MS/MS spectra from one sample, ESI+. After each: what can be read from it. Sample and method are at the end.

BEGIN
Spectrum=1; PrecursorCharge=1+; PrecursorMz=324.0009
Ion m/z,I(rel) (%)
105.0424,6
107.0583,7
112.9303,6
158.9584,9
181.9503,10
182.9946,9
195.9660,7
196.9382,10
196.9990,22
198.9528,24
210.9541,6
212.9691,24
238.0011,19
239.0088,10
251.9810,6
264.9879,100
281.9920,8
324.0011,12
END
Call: Unknown. Observed at 7.7 min.

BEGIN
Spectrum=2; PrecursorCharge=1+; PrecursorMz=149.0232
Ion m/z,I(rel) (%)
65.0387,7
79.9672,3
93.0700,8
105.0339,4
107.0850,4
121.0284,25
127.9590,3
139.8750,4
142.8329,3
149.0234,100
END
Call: Main product ions: 121.0284 C7H5O2+, 65.0387 C5H5+. The ion is C8H5O3+. Confidence 1.00. Observed at 7.7 min.

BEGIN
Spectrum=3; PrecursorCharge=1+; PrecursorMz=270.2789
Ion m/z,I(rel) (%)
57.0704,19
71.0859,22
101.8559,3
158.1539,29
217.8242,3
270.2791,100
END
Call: Ion C17H36NO+, likely [M+H]+ of C17H35NO; structure open. Confidence 0.97. Observed at 7.9 min.
Structure candidates for C17H35NO [M+H]+, most likely first: 28% N,N-bis(2-ethylhexyl)formamide, CCCCC(CC)CN(C=O)CC(CC)CCCC | 6% N,N-dioctylformamide, CCCCCCCCN(C=O)CCCCCCCC | 4% N-octylnonanamide, CCCCCCCCNC(=O)CCCCCCCC | 62% none of these

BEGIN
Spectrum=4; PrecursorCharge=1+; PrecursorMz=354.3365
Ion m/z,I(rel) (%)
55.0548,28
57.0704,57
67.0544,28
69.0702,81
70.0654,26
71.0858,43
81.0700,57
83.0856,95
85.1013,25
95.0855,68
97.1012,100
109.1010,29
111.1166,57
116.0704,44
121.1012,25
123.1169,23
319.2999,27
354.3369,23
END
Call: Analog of FA 22:1 amide; mass difference +15.9949, +O. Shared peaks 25, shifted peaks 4. Ion C22H44NO2+, neutral C22H43NO2. Most simply an extra oxygen (hydroxylated or oxidized form), position undetermined. The link is tentative. Observed at 7.9 min.

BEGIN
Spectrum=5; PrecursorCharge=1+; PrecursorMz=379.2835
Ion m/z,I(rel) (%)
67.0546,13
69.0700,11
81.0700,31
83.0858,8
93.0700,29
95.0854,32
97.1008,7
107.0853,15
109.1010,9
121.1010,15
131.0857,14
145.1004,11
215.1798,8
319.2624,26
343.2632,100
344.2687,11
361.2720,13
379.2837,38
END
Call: Fragment formulas: 343.2632 C23H35O2+, 95.0854 C7H11+, 93.0700 C7H9+, 81.0700 C6H9+. The ion is C23H39O4+. Confidence 1.00. Observed at 8.2 min.

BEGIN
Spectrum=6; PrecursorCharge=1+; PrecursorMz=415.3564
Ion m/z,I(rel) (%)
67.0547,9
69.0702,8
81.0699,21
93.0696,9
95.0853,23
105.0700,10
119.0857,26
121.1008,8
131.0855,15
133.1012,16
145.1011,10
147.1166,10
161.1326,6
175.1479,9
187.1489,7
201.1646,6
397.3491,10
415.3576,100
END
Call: The ion is C28H47O2+. Confidence 0.95. Observed at 8.3 min.

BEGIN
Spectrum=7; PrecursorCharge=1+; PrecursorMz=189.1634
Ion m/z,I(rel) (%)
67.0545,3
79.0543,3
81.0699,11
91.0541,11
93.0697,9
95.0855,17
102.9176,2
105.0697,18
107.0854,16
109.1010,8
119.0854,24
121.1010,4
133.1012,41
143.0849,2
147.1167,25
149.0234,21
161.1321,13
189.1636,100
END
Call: The ion is C14H21+. Confidence 1.00. Observed at 8.4 min.
Structure candidates for C14H22O [M+H-H2O]+, most likely first: 7% C=C(C)C1CCC2(C)CCC(O)C=C2C1 | 3% CC1(O)CCC2C=CCC3C(C21)C3(C)C (in silico) | 3% CC1=CC2(C=CC(C)O2)C(C(C)C)CC1 | 87% none of these

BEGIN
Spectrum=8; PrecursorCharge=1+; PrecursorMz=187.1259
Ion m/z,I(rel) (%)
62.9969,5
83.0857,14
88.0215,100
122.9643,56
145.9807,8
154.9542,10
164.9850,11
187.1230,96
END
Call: No confident match or formula. Observed at 8.5 min.

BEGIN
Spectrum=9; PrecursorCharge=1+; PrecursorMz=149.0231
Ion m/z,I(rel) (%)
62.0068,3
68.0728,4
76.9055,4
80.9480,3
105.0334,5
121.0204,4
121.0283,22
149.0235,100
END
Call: The ion is C8H5O3+. Confidence 0.98. Observed at 8.7 min.

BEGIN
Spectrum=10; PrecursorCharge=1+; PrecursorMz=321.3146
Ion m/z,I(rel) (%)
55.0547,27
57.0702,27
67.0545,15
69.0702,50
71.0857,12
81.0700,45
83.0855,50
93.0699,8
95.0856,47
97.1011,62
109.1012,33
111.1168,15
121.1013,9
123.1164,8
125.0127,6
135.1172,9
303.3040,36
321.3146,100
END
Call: The ion is C22H41O+. Class: Fatty Acyls. Confidence 1.00. Observed at 9.0 min.

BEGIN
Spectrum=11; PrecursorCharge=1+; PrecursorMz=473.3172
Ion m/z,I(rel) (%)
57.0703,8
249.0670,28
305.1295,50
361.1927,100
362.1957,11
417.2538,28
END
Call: Fragment formulas: 361.1927 C21H30O3P+, 305.1295 C17H22O3P+, 249.0670 C13H14O3P+, 57.0703 C4H9+. Ion C29H46O3P+, likely [M+H]+ of C29H45O3P; structure open. Class: Benzene and substituted derivatives. Confidence 0.94. Observed at 9.1 min.
Structure candidates for C29H45O3P [M+H]+, most likely first: 25% CC(C)(C)c1ccc(OP(C)(=O)Oc2ccc(C(C)(C)C)cc2C(C)(C)C)c(C(C)(C)C)c1 | 14% bis(2,4-ditert-butylphenyl) methyl phosphite, COP(Oc1ccc(C(C)(C)C)cc1C(C)(C)C)Oc1ccc(C(C)(C)C)cc1C(C)(C)C | 11% Cc1cc(C(C)(C)C)c(OP(O)Oc2ccc(C(C)(C)C)cc2C(C)(C)C)c(C(C)(C)C)c1 | 50% none of these

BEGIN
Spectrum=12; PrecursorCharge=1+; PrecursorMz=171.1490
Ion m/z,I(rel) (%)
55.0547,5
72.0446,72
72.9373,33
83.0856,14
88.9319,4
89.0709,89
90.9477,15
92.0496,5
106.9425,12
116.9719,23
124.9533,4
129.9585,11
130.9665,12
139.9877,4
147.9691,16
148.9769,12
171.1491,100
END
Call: Ion C9H19N2O+, likely [M+H]+ of C9H18N2O; structure open. Confidence 0.98. Observed at 9.2 min.
Structure candidates for C9H18N2O [M+H]+, most likely first: 42% 3-Cyclohexyl-1,1-dimethylurea, CN(C)C(=O)NC1CCCCC1 | 58% none of these

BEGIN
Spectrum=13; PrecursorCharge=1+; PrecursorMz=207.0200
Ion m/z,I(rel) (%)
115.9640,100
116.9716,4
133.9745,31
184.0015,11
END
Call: Not annotated. Observed at 9.4 min.

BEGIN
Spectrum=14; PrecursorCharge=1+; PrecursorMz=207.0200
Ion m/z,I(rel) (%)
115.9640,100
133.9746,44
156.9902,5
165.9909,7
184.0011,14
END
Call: Unassigned. Observed at 9.9 min.

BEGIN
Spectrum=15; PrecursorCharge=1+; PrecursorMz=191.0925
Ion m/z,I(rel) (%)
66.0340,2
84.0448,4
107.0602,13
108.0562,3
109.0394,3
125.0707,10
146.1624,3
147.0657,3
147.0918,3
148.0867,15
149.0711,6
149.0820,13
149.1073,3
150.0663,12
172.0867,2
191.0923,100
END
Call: The ion is C9H11N4O+. Confidence 1.00. Observed at 11.7 min.

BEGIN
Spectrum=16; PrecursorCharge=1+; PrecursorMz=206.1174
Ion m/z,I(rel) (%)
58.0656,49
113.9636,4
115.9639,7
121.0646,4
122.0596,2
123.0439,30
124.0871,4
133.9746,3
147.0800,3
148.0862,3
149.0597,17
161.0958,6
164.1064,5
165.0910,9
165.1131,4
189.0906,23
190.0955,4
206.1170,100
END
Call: Fragment formulas: 189.0906 C12H13O2+, 149.0597 C9H9O2+, 123.0439 C7H7O2+, 58.0656 C3H8N+. The ion is C12H16NO2+. Confidence 0.99. Observed at 11.8 min.

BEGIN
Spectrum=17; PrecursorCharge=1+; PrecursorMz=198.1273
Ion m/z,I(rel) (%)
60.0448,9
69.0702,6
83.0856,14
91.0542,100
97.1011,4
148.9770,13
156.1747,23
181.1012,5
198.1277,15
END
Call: The ion is C14H16N+. Class: Benzene and substituted derivatives. Confidence 1.00. Observed at 11.8 min.

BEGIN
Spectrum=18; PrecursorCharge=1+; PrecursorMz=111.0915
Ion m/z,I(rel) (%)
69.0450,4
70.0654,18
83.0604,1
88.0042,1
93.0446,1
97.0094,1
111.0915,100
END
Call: Fragment formulas: 83.0604 C4H7N2+, 70.0654 C4H8N+, 69.0450 C3H5N2+. The ion is C6H11N2+. Confidence 1.00. Observed at 11.8 min.

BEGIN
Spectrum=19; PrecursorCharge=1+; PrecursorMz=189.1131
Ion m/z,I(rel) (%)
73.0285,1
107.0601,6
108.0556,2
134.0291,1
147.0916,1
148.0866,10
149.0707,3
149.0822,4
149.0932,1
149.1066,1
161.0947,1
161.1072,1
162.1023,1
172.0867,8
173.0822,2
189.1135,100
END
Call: Fragments: 172.0867 C10H10N3+, 149.0822 C7H9N4+, 148.0866 C8H10N3+, 107.0601 C6H7N2+. The ion is C10H13N4+. Confidence 1.00. Observed at 11.8 min.

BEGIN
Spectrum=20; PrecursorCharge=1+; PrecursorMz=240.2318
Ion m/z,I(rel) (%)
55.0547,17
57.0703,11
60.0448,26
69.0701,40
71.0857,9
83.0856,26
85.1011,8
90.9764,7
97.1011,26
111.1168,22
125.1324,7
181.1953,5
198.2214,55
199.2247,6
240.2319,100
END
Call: Assigned ions: 198.2214 C13H28N+, 97.1011 C7H13+, 69.0701 C5H9+. The ion is C15H30NO+. Confidence 1.00. Observed at 11.8 min.

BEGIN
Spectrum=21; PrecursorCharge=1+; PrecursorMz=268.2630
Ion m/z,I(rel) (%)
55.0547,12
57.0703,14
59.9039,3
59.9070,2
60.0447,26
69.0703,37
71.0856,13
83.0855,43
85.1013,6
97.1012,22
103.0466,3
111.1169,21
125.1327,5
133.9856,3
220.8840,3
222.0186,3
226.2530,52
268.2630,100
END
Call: The ion is C17H34NO+. Confidence 1.00. Observed at 11.9 min.

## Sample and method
Organism: Homo sapiens
Instrument: Q Exactive
Sampling clock time: 23:15
Clinical group: sleep deprivation
Time: Visit1
Material: blood plasma
Method: C18 positive mode Q Exactive
Extract: methanol-water (4:1)
Project: ONR Primary - Human-Plasma
